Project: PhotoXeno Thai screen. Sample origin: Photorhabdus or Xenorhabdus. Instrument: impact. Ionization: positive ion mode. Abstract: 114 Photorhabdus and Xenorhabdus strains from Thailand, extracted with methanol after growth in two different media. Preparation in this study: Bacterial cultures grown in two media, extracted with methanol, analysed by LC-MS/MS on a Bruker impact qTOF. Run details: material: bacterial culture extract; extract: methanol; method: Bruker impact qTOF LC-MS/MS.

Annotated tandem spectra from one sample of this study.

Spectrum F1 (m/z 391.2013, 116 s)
391.2044;37 precursor,374.2002;36,
373.1962;138 C17H29N2O7+ (H2O lost),357.1991;32,
356.1885;70,355.1860;448 C17H27N2O6+ (2 H2O lost),
337.1771;29,309.1797;75 C16H25N2O4+ (CH6O4 lost),
308.1687;58,307.1651;340 C16H23N2O4+ (CH8O4 lost),
248.1485;89 C11H22NO5+ (C6H9NO3 lost),242.1022;48 C11H16NO5+ (C6H15NO3 lost),
231.1418;140,230.1383;999 C11H20NO4+ (C6H11NO4 lost),
229.1552;92 C11H21N2O3+ (C6H10O5 lost),216.1237;35,
213.1335;23,212.1279;160 C11H18NO3+ (C6H13NO5 lost),
198.1115;27,196.1323;21,
194.1170;40,194.0803;20,
184.0952;27,170.1164;26,
168.1025;30,164.1071;111 C10H14NO+,
156.0657;20,150.0913;44 C9H12NO+,
128.1062;78 C7H14NO+,116.0695;192 C5H10NO2+,
114.0541;24,98.0951;71 C6H12N+,
97.0272;21,96.0424;21
Annotation: Ion C17H31N2O8+, likely [M+H]+ of C17H30N2O8; structure open. Class: Carboxylic acids and derivatives. Confidence 0.93.
Ranked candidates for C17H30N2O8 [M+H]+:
  0.17 CC(C)CC(NCC(=O)C(O)C(O)C(O)CO)C(=O)N1CCCC1C(=O)O (in silico)
  0.03 CCC(C)C(NCC(=O)C(O)C(O)C(O)CO)C(=O)N1CCCC1C(=O)O (in silico)
  0.80 none of these

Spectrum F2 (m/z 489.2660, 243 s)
489.2710;124 precursor,472.2633;33,
454.2538;66,407.2360;30,
406.2336;65 C21H32N3O5+ (C4H5NO lost),377.1894;174,
376.1862;999,317.1110;24,
298.1760;45,281.1410;25,
280.1376;163,279.1340;860,
261.1562;24,248.1495;21,
246.1173;26,245.1128;95,
233.1269;21,230.1382;162 C11H20NO4+,
227.1402;80,215.1386;50 C10H19N2O3+,
212.1475;75,211.1439;635 C11H19N2O2+,
199.1459;23,195.1118;58 C10H15N2O2+,
184.1526;34,183.1489;464 C10H19N2O+,
181.0970;36,164.1063;22,
155.1529;45 C9H19N2+,136.0731;22,
126.0544;197 C6H8NO2+,120.0791;29,
98.0584;148 C5H8NO+
Annotation: Ion C25H37N4O6+, likely [M+H]+ of C25H36N4O6; structure open. Class: Polypeptides. Confidence 0.99.
Ranked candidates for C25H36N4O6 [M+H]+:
  0.07 CCC(C)C(N)C(=O)N1CCCC1C(=O)N1CCCC1C(=O)NC(Cc1ccc(O)cc1)C(=O)O (in silico)
  0.05 CC(C)CC(N)C(=O)N1CCCC1C(=O)N1CCCC1C(=O)NC(Cc1ccc(O)cc1)C(=O)O (in silico)
  0.88 none of these

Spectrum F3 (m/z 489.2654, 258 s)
489.2714;117 precursor,381.2159;33,
380.2386;39,380.1784;28,
377.1905;161,376.1862;999,
307.1492;33,303.0983;34,
301.1587;29,283.1312;39,
280.1376;142,279.1333;792,
263.1397;27,246.1166;34,
245.1138;77,228.1334;28,
217.1322;57 C13H17N2O+,213.0732;228 C10H13O5+,
212.1492;64,211.1445;470,
202.1096;28,195.1125;28,
184.1538;41,183.1487;372 C10H19N2O+,
171.1146;51 C13H15+,155.1520;35,
139.0836;32,136.0742;75 C8H10NO+,
131.0465;30,129.1024;69 C6H13N2O+,
127.0589;40,126.0541;113 C6H8NO2+,
122.0803;29,120.0807;86 C8H10N+,
110.0679;29,98.0590;118 C5H8NO+
Annotation: Ion C25H37N4O6+, likely [M+H]+ of C25H36N4O6; structure open. Class: Polypeptides. Confidence 0.96.
Ranked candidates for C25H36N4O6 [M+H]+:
  0.07 CCC(C)C(N)C(=O)N1CCCC1C(=O)N1CCCC1C(=O)NC(Cc1ccc(O)cc1)C(=O)O (in silico)
  0.05 CC(C)CC(N)C(=O)N1CCCC1C(=O)N1CCCC1C(=O)NC(Cc1ccc(O)cc1)C(=O)O (in silico)
  0.88 none of these

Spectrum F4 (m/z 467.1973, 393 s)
451.1967;43,450.1945;228,
449.1912;999 C22H29N2O8+ (H2O lost),431.1810;67 C22H27N2O7+ (2 H2O lost),
408.1721;37,407.1812;146 C20H27N2O7+ (C2H4O2 lost),
391.1576;42,390.1546;211 C20H24NO7+ (C2H7NO2 lost),
372.1440;138 C20H22NO6+ (C2H9NO3 lost),371.1598;40 C20H23N2O5+ (C2H8O4 lost),
276.1227;42 C15H18NO4+ (C7H13NO5 lost),251.1470;67,
250.1438;480 C14H20NO3+,234.1209;40,
233.1172;260 C14H17O3+,232.1329;627 C14H18NO2+,
226.1069;37,217.0818;134 C8H13N2O5+,
216.1099;123,215.1065;838 C14H15O2+,
208.0971;50 C11H14NO3+,197.0957;78 C14H13O+,
190.0852;41 C11H12NO2+,177.0545;53 C10H9O3+,
176.0699;66 C10H10NO2+,173.0598;41 C11H9O2+,
172.0602;75 C7H10NO4+,160.0477;40,
159.0440;352 C10H7O2+,158.0445;94 C6H8NO4+,
149.0590;105 C9H9O2+,140.0333;118 C6H6NO3+,
133.0639;70 C9H9O+,130.0491;47 C5H8NO3+,
123.0068;94,97.0270;99 C5H5O2+
Annotation: Ion C22H31N2O9+, likely [M+H]+ of C22H30N2O9; structure open. Confidence 0.99.

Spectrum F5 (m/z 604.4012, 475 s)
604.4058;315 precursor,474.3160;34,
473.3122;91,445.3183;79,
393.2578;32,392.2546;179 C21H34N3O4+,
374.2449;31,361.2301;101,
360.2281;506 C20H30N3O3+,326.2431;32,
315.2074;87,303.0987;66,
262.1623;74,261.1596;414,
246.1894;25,245.1857;300,
234.1679;72,233.1649;454 C14H21N2O+,
221.1376;28,214.1628;135,
213.1597;999 C11H21N2O2+,186.1686;60,
185.1648;663 C10H21N2O+,177.1121;111,
168.1070;34,166.0910;46,
155.0984;52,146.0932;114,
144.0767;48 C5H10N3O2+,133.0852;302,
132.1005;25,124.0799;228,
121.0832;62,120.0798;796 C8H10N+,
117.0898;34,102.0662;238 C3H8N3O+
Annotation: Ion C32H54N5O6+, likely [M+H]+ of C32H53N5O6; structure open. Confidence 0.98.

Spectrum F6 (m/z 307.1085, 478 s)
307.1123;64 precursor,239.0488;37,
215.0483;35,204.0840;178 C12H14NS+ (C3H5NO3 lost),
193.0436;35,177.0727;30,
176.0528;63 C10H10NS+ (C5H9NO3 lost),174.0360;28,
171.1026;54,170.0973;47,
162.0449;28,162.0219;291 C5H8NO3S+ (C10H11N lost),
161.0417;57 C10H9S+ (C5H10N2O3 lost),158.0975;38,
156.0800;38,155.0704;37,
146.0959;143 C10H12N+ (C5H7NO3S lost),145.0869;32,
144.0812;41 C10H10N+ (C5H9NO3S lost),144.0110;148 C5H6NO2S+ (C10H13NO lost),
136.9735;29,135.0255;43 C8H7S+ (C7H12N2O3 lost),
131.0715;200,130.0649;116 C9H8N+ (C6H11NO3S lost),
129.0691;108 C10H9+ (C5H10N2O3S lost),128.0609;89,
125.0292;30,119.0838;120 C9H11+ (C6H8N2O3S lost),
118.0639;78 C8H8N+ (C7H11NO3S lost),118.0118;44,
117.0562;29,117.0182;55,
116.0157;999 C4H6NOS+ (C11H13NO2 lost),112.0205;212 C5H6NS+ (C10H13NO3 lost),
106.0639;29,105.0692;114 C8H9+
Annotation: Ion C15H19N2O3S+; neutral C15H18N2O3S, RDBE 8; structure open.

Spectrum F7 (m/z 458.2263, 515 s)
456.2050;127,455.5303;164,
447.9668;148,417.0416;123,
393.2123;132,368.7595;234,
355.9956;210,335.1405;173,
318.2178;321 C16H33NO3P+ (C6H4O4 lost),317.2113;999 C20H29O3+ (C2H8NO4P lost),
286.2251;160,263.1739;156 C13H28O3P+ (C9H9NO4 lost),
252.9589;127,243.1790;238,
242.2607;119,227.0988;132,
195.1343;140,177.1127;317,
164.0936;164,157.9911;140,
157.0641;148 C11H9O+,149.0839;123,
147.1193;218,146.0935;119,
142.0977;119,134.9526;127,
133.0854;703 C6H13O3+,132.0871;218,
131.0849;214 C10H11+,131.0473;386 C9H7O+,
124.1106;127 C8H14N+,124.0811;633,
117.0697;539 C9H9+,105.0361;160,
103.0513;325,102.0659;851
Annotation: Lipid: LPE 17:5 (C22H36NO7P, [M+H]+).

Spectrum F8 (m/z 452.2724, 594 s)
452.2770;25 precursor,391.2219;21,
313.2643;30,312.2609;191,
311.2579;999 C19H35O3+ (C2H8NO4P lost),280.2640;121 C18H34NO+ (C3H9O6P lost),
237.2208;31,216.0630;45,
173.0225;22,155.0098;56 C3H8O5P+,
135.1157;35,121.0999;33,
98.9830;48 H4O4P+,97.0998;32,
95.0843;51 C7H11+
Annotation: LPE 16:1, C21H42NO7P, [M+H]+; lysophosphatidylethanolamine by its class-specific fragments. The chain is known only by its carbons and double bonds.

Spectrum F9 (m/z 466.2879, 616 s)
466.2927;22 precursor,448.2801;22,
327.2800;35,326.2769;210,
325.2735;999 C20H37O3+ (C2H8NO4P lost),299.2591;29,
294.2784;97 C19H36NO+ (C3H9O6P lost),256.1902;143 C14H26NO3+,
251.2371;21,216.0629;28,
210.1857;30,173.0195;24,
155.0096;24,149.1309;25,
142.0255;22,135.1170;24,
133.0843;20,124.0152;21,
121.1006;44 C9H13+,109.0997;35,
97.1001;44 C7H13+,95.0838;67 C7H11+
Annotation: Lipid: LPE 17:1 (C22H44NO7P, [M+H]+).

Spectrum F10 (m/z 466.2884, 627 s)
327.2803;32,326.2772;195,
325.2735;999 C20H37O3+ (C2H8NO4P lost),311.2580;32,
295.2813;32,294.2789;124 C19H36NO+ (C3H9O6P lost),
251.2373;28,216.0630;50,
173.0203;25,155.0097;73 C3H8O5P+,
135.1166;30,121.1008;33,
109.0998;26,98.9830;60 H4O4P+,
97.0998;26,95.0842;47 C7H11+
Annotation: Lipid: LPE 17:1 (C22H44NO7P, [M+H]+).
